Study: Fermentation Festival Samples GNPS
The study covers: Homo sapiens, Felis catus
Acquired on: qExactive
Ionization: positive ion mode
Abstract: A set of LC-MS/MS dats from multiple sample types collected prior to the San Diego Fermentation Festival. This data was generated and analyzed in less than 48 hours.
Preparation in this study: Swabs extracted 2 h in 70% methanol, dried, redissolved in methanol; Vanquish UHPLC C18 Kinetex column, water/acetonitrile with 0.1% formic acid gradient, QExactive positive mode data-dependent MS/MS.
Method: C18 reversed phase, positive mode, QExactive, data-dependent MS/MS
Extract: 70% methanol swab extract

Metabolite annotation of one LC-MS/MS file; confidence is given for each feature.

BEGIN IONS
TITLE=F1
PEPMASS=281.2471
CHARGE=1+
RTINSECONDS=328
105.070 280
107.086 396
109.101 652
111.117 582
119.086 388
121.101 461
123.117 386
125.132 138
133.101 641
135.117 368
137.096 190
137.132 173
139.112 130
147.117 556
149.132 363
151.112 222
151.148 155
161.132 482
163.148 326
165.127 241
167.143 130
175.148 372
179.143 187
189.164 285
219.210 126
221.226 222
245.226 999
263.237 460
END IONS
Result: [M+H]+ of C18H32O2. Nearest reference: FA 18:2; the fit is partial. The chain is known only by its carbons and double bonds. (fatty acid)

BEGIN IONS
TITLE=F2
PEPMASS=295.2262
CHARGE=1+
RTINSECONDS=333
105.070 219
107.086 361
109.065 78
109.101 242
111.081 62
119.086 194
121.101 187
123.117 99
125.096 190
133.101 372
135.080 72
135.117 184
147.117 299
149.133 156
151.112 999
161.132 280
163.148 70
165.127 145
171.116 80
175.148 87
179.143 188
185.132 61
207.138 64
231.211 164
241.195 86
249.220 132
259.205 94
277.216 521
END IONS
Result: Level 3: C18H30O3 | [M+H]+ | FA 18:3;O or isomer.

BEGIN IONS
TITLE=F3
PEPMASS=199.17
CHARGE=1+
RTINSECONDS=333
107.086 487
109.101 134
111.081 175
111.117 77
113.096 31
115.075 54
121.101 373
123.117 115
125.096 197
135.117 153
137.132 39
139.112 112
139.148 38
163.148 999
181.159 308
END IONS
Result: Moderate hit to gamma-Dodecalactone, C(CCC)CCCCC1CCC(=O)O1; C12H22O2 as [M+H]+. The formula is firmer than the structure.

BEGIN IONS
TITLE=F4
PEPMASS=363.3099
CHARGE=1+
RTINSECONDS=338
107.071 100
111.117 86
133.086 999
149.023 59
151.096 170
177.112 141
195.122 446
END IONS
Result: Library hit: 3,6,9,12-Tetraoxatetracosan-1-ol; C20H42O5; [M+H]+; CCCCCCCCCCCCOCCOCCOCCOCCO. The spectrum does not place double bonds or branches.

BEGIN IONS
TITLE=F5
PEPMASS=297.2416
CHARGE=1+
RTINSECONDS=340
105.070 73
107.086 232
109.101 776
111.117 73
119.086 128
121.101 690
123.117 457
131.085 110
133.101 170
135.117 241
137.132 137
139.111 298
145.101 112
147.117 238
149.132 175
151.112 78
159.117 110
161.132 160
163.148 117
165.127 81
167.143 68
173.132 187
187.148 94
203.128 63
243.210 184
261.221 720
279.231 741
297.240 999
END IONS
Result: C18H32O3, [M+H]+: FA 18:2;O or an isomer (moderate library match). Only the carbons, unsaturation and extra oxygens of the chain are known. Class: fatty acid.

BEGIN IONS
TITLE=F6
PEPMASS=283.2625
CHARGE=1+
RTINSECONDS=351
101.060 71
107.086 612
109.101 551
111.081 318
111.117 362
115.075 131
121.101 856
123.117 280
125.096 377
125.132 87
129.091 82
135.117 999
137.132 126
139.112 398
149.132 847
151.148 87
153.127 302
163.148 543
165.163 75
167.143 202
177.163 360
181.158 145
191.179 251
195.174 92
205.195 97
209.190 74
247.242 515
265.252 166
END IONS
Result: [M+H]+ of C18H34O2. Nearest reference: FA 18:1; the fit is partial. Double-bond position and branching are not determined.

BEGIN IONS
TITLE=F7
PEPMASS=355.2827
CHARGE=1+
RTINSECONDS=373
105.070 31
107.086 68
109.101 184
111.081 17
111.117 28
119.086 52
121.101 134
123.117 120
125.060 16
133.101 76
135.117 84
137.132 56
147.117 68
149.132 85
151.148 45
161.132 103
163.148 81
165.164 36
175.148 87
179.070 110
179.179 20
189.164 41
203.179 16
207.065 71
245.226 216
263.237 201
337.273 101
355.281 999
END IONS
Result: C21H38O4, [M+H]+: MG 18:2 or an isomer (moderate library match).

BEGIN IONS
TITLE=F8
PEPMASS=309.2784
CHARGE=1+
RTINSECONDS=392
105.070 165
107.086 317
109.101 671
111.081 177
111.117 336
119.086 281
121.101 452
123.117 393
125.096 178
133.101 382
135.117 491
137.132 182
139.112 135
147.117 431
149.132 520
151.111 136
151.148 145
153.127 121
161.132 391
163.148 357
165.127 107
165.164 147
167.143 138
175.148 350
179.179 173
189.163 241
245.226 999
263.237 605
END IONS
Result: Tentative: FA 18:2 ethyl ester (C20H36O2, [M+H]+).

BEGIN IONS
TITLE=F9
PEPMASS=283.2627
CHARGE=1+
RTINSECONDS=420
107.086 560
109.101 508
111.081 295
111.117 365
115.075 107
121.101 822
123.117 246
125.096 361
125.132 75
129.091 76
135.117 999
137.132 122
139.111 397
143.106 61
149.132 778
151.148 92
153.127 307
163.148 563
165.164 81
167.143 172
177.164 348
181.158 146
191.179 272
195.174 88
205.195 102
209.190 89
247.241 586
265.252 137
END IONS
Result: [M+H]+ of C18H34O2. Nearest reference: FA 18:1; the fit is partial. (fatty acid)

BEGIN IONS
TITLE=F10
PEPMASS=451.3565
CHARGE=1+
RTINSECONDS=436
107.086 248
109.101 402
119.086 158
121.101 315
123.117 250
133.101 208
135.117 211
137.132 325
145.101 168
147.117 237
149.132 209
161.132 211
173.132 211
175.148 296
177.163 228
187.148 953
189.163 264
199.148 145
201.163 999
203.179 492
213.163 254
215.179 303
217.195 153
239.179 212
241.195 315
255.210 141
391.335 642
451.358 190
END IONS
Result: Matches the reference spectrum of methyl betulonate. Formula C31H48O3, ion [M+H-H2O]+, structure C=C(C)C1CCC2(C(=O)OC)CCC3(C)C(CCC4C5(C)CCC(=O)C(C)(C)C5CCC43C)C12. Belongs to Prenol lipids.

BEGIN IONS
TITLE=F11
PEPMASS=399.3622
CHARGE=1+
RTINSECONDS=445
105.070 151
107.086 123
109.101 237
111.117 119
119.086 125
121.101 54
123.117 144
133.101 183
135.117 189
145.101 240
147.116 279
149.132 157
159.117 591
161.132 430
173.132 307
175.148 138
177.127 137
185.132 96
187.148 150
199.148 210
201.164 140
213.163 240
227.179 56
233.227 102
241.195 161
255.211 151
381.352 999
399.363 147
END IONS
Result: Formula C28H46O, ion [M+H]+. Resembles Brassicasterol (C(=CC(C)C1CCC2C3CC=C4CC(O)CCC4(C)C3CCC12C)C(C)C(C)C) but not peak for peak; possibly an isomer.

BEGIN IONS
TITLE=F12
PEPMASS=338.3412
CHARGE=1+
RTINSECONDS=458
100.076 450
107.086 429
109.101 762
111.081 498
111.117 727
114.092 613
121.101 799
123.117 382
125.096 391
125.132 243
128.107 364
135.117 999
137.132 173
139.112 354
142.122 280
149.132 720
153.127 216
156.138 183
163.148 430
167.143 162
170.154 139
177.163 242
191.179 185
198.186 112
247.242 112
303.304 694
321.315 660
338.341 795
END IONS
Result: [M+H]+ of FA 22:1 amide, C22H43NO; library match, given at the level the spectrum supports. (fatty acid amide)

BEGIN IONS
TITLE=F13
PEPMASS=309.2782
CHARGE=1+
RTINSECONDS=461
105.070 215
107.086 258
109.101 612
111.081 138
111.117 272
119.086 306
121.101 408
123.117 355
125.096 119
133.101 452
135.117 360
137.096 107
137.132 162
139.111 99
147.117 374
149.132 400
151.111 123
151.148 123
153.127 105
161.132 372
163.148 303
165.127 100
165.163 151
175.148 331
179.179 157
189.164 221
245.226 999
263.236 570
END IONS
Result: Level 3: C20H36O2 | [M+H]+ | FA 18:2 ethyl ester or isomer. Class: fatty acid ester.

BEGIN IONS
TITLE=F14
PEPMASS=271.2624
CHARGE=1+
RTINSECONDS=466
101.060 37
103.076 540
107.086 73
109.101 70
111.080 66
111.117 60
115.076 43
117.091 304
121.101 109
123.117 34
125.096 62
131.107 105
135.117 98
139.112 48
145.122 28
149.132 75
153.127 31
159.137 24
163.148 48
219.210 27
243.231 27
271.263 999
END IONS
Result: C17H34O2, [M+H]+: Methyl hexadecanoate or an isomer (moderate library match). CCCCCCCCCCCCCCCC(=O)OC Lipid shorthand: FA 16:0 methyl ester. Chain, branch and double-bond positions are not determined. Belongs to Fatty Acyls.

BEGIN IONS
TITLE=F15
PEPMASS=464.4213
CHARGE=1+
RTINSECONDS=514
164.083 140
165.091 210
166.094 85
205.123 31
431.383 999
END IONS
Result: Unassigned.

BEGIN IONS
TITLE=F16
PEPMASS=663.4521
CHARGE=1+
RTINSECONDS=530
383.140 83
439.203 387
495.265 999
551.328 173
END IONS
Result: Neutral formula C42H63O4P ([M+H]+); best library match Tris(2,4-di-tert-butylphenyl)phosphate, SMILES c1cc(C(C)(C)C)cc(C(C)(C)C)c1OP(=O)(Oc1ccc(C(C)(C)C)cc1C(C)(C)C)Oc1ccc(C(C)(C)C)cc1C(C)(C)C.

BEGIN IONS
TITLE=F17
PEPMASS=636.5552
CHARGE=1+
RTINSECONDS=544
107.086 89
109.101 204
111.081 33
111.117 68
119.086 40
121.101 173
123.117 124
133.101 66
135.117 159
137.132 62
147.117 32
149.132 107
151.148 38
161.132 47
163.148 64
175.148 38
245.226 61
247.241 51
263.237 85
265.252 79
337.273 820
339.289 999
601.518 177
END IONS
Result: [M+NH4]+ of DG 18:1_18:2, C39H70O5 (rule-based lipid annotation). Chain lengths come from the fragments; sn-positions and double-bond positions are open.

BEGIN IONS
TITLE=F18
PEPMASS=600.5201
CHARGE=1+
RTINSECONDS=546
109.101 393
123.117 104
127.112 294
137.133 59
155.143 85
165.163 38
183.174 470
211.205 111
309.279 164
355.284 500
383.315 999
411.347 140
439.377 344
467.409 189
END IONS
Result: [M+NH4]+ of TG 32:0, C35H66O6 (rule-based lipid annotation).

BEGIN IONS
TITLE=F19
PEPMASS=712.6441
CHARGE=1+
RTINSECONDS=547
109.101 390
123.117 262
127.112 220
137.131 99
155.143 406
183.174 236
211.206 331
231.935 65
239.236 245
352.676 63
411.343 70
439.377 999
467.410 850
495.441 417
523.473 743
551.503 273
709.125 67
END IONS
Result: Lipid: TG 40:0 (C43H82O6, [M+NH4]+).

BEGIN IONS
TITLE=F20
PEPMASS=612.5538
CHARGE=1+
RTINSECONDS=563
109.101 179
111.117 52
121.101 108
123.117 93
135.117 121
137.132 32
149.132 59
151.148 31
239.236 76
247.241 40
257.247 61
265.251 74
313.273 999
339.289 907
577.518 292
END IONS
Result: Fragments are those of a diacylglycerol. Mass fits DG 16:0_18:1, C37H70O5, as [M+NH4]+.

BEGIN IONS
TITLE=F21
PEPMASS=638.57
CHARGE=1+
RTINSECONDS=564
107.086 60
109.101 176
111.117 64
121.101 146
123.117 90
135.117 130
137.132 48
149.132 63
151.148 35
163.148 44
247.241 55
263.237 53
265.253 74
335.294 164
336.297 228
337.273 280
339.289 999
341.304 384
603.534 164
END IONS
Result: diacylglycerol; DG 36:2; C39H72O5; [M+NH4]+.

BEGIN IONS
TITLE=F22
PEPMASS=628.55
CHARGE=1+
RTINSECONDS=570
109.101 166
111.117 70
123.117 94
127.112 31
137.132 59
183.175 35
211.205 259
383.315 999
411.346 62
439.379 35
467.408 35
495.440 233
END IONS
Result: [M+NH4]+ of TG 34:0, C37H70O6 (rule-based lipid annotation).

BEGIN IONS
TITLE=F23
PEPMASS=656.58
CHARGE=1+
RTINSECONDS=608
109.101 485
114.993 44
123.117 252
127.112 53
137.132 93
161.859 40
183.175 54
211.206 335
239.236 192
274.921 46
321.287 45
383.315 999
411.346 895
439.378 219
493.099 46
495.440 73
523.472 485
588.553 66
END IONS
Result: Lipid: TG 36:0 (C39H74O6, [M+NH4]+). Only the total of carbons and double bonds is known.
